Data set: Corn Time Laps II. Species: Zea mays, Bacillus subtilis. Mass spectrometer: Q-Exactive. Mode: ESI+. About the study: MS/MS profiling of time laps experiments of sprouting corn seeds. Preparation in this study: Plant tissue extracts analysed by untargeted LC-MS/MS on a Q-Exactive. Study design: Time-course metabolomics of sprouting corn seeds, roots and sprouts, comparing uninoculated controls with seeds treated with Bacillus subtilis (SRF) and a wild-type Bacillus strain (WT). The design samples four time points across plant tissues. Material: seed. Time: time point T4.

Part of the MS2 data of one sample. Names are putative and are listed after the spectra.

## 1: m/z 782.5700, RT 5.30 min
(184.0734, 100)
(86.0965, 16) (C5H12N+)
(146.9818, 10) (C2H5NaO4P+)
(124.9998, 6)
(782.5672, 6) (C42H82NNaO8P+ (precursor))
(599.5002, 5) (C37H68NaO4+ (loss of C5H14NO4P))
(723.4923, 4)
## 2: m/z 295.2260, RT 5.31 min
(277.2157, 100) (C18H29O2+ (loss of H2O))
(151.1117, 43) (C10H15O+ (loss of C8H16O2))
(93.0699, 32) (C7H9+)
(95.0491, 30) (C6H7O+)
(107.0855, 29) (C8H11+ (loss of C10H20O3))
(81.0700, 25) (C6H9+)
(161.1325, 22) (C12H17+ (loss of C6H14O3))
(81.0336, 19) (C5H5O+)
(79.0544, 19) (C6H7+)
(147.1168, 17) (C11H15+ (loss of C7H16O3))
## 3: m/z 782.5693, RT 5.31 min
(184.0733, 100)
(86.0965, 17) (C5H12N+)
(146.9818, 12) (C2H5NaO4P+)
(599.5002, 6) (C37H68NaO4+ (loss of C5H14NO4P))
(124.9998, 6)
(782.5684, 6) (C42H82NNaO8P+ (precursor))
(723.4920, 4)
## 4: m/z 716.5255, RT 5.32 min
(575.5037, 100) (C37H67O4+ (loss of C2H8NO4P))
(95.0855, 23) (C7H11+)
(81.0700, 21) (C6H9+)
(109.1011, 10) (C8H13+)
(83.0857, 8) (C6H11+)
(123.1168, 6) (C9H15+)
(85.1014, 6) (C6H13+)
(97.1012, 5) (C7H13+)
(93.0700, 5) (C7H9+)
(79.0544, 4) (C6H7+)
## 5: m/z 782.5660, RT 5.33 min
(184.0733, 100)
(86.0965, 17) (C5H12N+)
(146.9817, 14) (C2H5NaO4P+)
(599.5004, 6)
(124.9998, 6)
(782.5667, 6) (C42H82NNaO8P+ (precursor))
(723.4935, 4) (C39H73NaO8P+ (loss of C3H9N))
## 6: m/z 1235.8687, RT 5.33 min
(224.1645, 100) (C13H22NO2+)
(100.1120, 96) (C6H14N+)
(199.1441, 74) (C10H19N2O2+)
(156.1021, 51) (C8H14NO2+)
(128.1069, 51) (C7H14NO+)
(166.1227, 43) (C10H16NO+)
(156.1384, 42) (C9H18NO+)
(114.0913, 41) (C6H12NO+)
(184.0734, 40)
(171.1491, 35) (C9H19N2O+)
## 7: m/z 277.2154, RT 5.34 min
(277.2153, 100) (C18H29O2+ (precursor))
(93.0699, 48) (C7H9+ (loss of C11H20O2))
(172.0969, 36)
(107.0855, 29) (C8H11+ (loss of C10H18O2))
(81.0701, 25) (C6H9+ (loss of C12H20O2))
(135.1166, 22) (C10H15+ (loss of C8H14O2))
(121.1011, 22) (C9H13+ (loss of C9H16O2))
(79.0544, 21) (C6H7+ (loss of C12H22O2))
(87.0441, 20) (C4H7O2+ (loss of C14H22))
(149.1326, 19) (C11H17+ (loss of C7H12O2))
## 8: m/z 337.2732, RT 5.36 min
(337.2733, 100) (C21H37O3+ (precursor))
(81.0700, 52) (C6H9+)
(95.0855, 50) (C7H11+)
(109.1012, 23) (C8H13+)
(83.0856, 19) (C6H11+)
(93.0699, 16) (C7H9+)
(121.1011, 13) (C9H13+)
(97.1012, 12) (C7H13+)
(123.1168, 11) (C9H15+)
(107.0854, 11) (C8H11+)
## 9: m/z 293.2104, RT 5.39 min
(151.1118, 100) (C10H15O+ (loss of C8H14O2))
(293.2106, 67) (C18H29O3+ (precursor))
(95.0491, 11) (C6H7O+ (loss of C12H22O2))
(177.1274, 10) (C12H17O+ (loss of C6H12O2))
(99.0804, 7) (C6H11O+ (loss of C12H18O2))
(275.2002, 7) (C18H27O2+ (loss of H2O))
(95.0855, 5) (C7H11+ (loss of C11H18O3))
(81.0336, 5) (C5H5O+)
(159.1169, 4) (C12H15+ (loss of C6H14O3))
(93.0698, 4)
## 10: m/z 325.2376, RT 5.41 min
(293.2106, 100) (C18H29O3+ (loss of CH4O))
(81.0700, 35) (C6H9+)
(95.0855, 29) (C7H11+)
(308.2660, 19)
(109.1012, 18) (C8H13+)
(307.2842, 17)
(96.0888, 13)
(93.0698, 11) (C7H9+)
(83.0857, 10) (C6H11+)
(82.0733, 10)
## 11: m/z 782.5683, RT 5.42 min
(184.0733, 100)
(86.0965, 18) (C5H12N+)
(146.9817, 16) (C2H5NaO4P+)
(599.5002, 8) (C37H68NaO4+ (loss of C5H14NO4P))
(782.5682, 7) (C42H82NNaO8P+ (precursor))
(124.9998, 6)
(723.4928, 5) (C39H73NaO8P+ (loss of C3H9N))
## 12: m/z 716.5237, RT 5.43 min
(575.5038, 100) (C37H67O4+ (loss of C2H8NO4P))
(95.0855, 22) (C7H11+)
(81.0700, 21) (C6H9+)
(109.1012, 11) (C8H13+)
(123.1168, 7) (C9H15+)
(85.1012, 7) (C6H13+)
(83.0856, 7) (C6H11+)
(93.0700, 4) (C7H9+)
(306.2778, 4) (C20H36NO+)
(97.1012, 4)
## 13: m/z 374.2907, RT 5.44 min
(83.0856, 100) (C6H11+)
(173.1174, 74) (C9H17O3+)
(137.0961, 59) (C9H13O+)
(86.0966, 56)
(109.1012, 53) (C8H13+)
(125.0962, 52) (C8H13O+)
(97.1013, 51) (C7H13+)
(293.2113, 47) (C18H29O3+ (loss of C2H11NO2))
(199.1331, 45) (C11H19O3+ (loss of C9H21NO2))
(121.1012, 42) (C9H13+)
## 14: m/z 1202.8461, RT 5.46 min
(100.1121, 100) (C6H14N+)
(224.1645, 94) (C13H22NO2+)
(199.1441, 94) (C10H19N2O2+)
(156.1383, 64) (C9H18NO+)
(128.1069, 52) (C7H14NO+)
(156.1021, 51) (C8H14NO2+)
(166.1227, 50) (C10H16NO+)
(171.1492, 45) (C9H19N2O+)
(210.1488, 41) (C12H20NO2+)
(114.0914, 36) (C6H12NO+)
## 15: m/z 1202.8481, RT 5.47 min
(100.1120, 100) (C6H14N+)
(224.1646, 88) (C13H22NO2+)
(199.1441, 82) (C10H19N2O2+)
(156.1384, 59) (C9H18NO+)
(156.1020, 54) (C8H14NO2+)
(128.1069, 53) (C7H14NO+)
(166.1227, 50) (C10H16NO+)
(171.1492, 39) (C9H19N2O+)
(210.1488, 35) (C12H20NO2+)
(298.2119, 35) (C15H28N3O3+)
## 16: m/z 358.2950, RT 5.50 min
(106.0500, 100) (C3H8NO3+)
(120.0654, 98) (C4H10NO3+)
(295.2625, 93) (C19H35O2+ (loss of CH5NO2))
(81.0700, 39) (C6H9+)
(102.0549, 38) (C4H8NO2+)
(95.0856, 34) (C7H11+)
(97.1012, 32) (C7H13+)
(109.1011, 30) (C8H13+)
(203.1281, 26) (C10H19O4+ (loss of C10H21N))
(125.0961, 25) (C8H13O+)
## 17: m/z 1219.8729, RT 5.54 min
(224.1646, 100) (C13H22NO2+)
(100.1120, 97) (C6H14N+)
(199.1441, 90) (C10H19N2O2+)
(156.1383, 56) (C9H18NO+)
(156.1020, 54) (C8H14NO2+)
(166.1227, 53) (C10H16NO+)
(128.1069, 47) (C7H14NO+)
(171.1492, 42) (C9H19N2O+)
(142.0863, 38) (C7H12NO2+)
(210.1489, 38) (C12H20NO2+)
## 18: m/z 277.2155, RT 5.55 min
(277.2158, 100) (C18H29O2+ (precursor))
(93.0699, 65) (C7H9+ (loss of C11H20O2))
(81.0700, 46) (C6H9+ (loss of C12H20O2))
(107.0855, 41) (C8H11+ (loss of C10H18O2))
(151.1118, 41) (C10H15O+ (loss of C8H14O))
(79.0544, 41) (C6H7+ (loss of C12H22O2))
(95.0491, 35) (C6H7O+ (loss of C12H22O))
(121.1012, 31) (C9H13+ (loss of C9H16O2))
(135.1168, 30) (C10H15+ (loss of C8H14O2))
(95.0855, 28) (C7H11+ (loss of C11H18O2))
## 19: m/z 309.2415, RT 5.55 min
(277.2157, 100) (C18H29O2+ (loss of CH4O))
(151.1117, 50) (C10H15O+ (loss of C9H18O2))
(93.0699, 31) (C7H9+)
(81.0700, 28) (C6H9+)
(107.0855, 25) (C8H11+)
(95.0491, 24) (C6H7O+)
(79.0544, 19) (C6H7+)
(133.1011, 19) (C10H13+ (loss of C9H20O3))
(161.1324, 18) (C12H17+ (loss of C7H16O3))
(179.1429, 17) (C12H19O+ (loss of C7H14O2))
## 20: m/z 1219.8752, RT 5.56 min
(224.1646, 100) (C13H22NO2+)
(100.1120, 96) (C6H14N+)
(199.1441, 92) (C10H19N2O2+)
(156.1384, 63) (C9H18NO+)
(156.1021, 53) (C8H14NO2+)
(166.1227, 50) (C10H16NO+)
(128.1070, 49) (C7H14NO+)
(171.1492, 44) (C9H19N2O+)
(210.1489, 38) (C12H20NO2+)
(114.0913, 36) (C6H12NO+)

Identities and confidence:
1 (782.5700): Composition C42H82NNaO8P+; not identified further.
2 (295.2260): Composition C18H31O3+; not identified further.
3 (782.5693): Composition C42H82NNaO8P+; not identified further.
4 (716.5255): phosphatidylethanolamine; PE 34:2; C39H74NO8P; [M+H]+. Sum composition; the individual chains are not resolved.
5 (782.5660): Composition C42H82NNaO8P+; not identified further. Likely class: Glycerophospholipids.
6 (1235.8687): Level 4: C62H111N11O13 | [M+NH4]+.
7 (277.2154): Composition C18H29O2+; not identified further.
8 (337.2732): Composition C21H37O3+; not identified further.
9 (293.2104): Composition C18H29O3+; not identified further.
10 (325.2376): C19H33O4+; most likely C19H32O4 as [M+H]+. No structure assigned.
11 (782.5683): Composition C42H82NNaO8P+; not identified further.
12 (716.5237): phosphatidylethanolamine; PE 34:2; C39H74NO8P; [M+H]+.
13 (374.2907): Composition C20H40NO5+; not identified further.
14 (1202.8461): C62H112N11O12+; most likely C62H111N11O12 as [M+H]+. No structure assigned.
15 (1202.8481): C62H112N11O12+; most likely C62H111N11O12 as [M+H]+. No structure assigned. Likely class: Peptidomimetics.
16 (358.2950): Composition C20H40NO4+; not identified further.
17 (1219.8729): C62H115N12O12+; most likely C62H111N11O12 as [M+NH4]+. No structure assigned. Likely class: Peptidomimetics.
18 (277.2155): Composition C18H29O2+; not identified further.
19 (309.2415): Composition C19H33O3+; not identified further.
20 (1219.8752): C62H115N12O12+; most likely C62H111N11O12 as [M+NH4]+. No structure assigned.
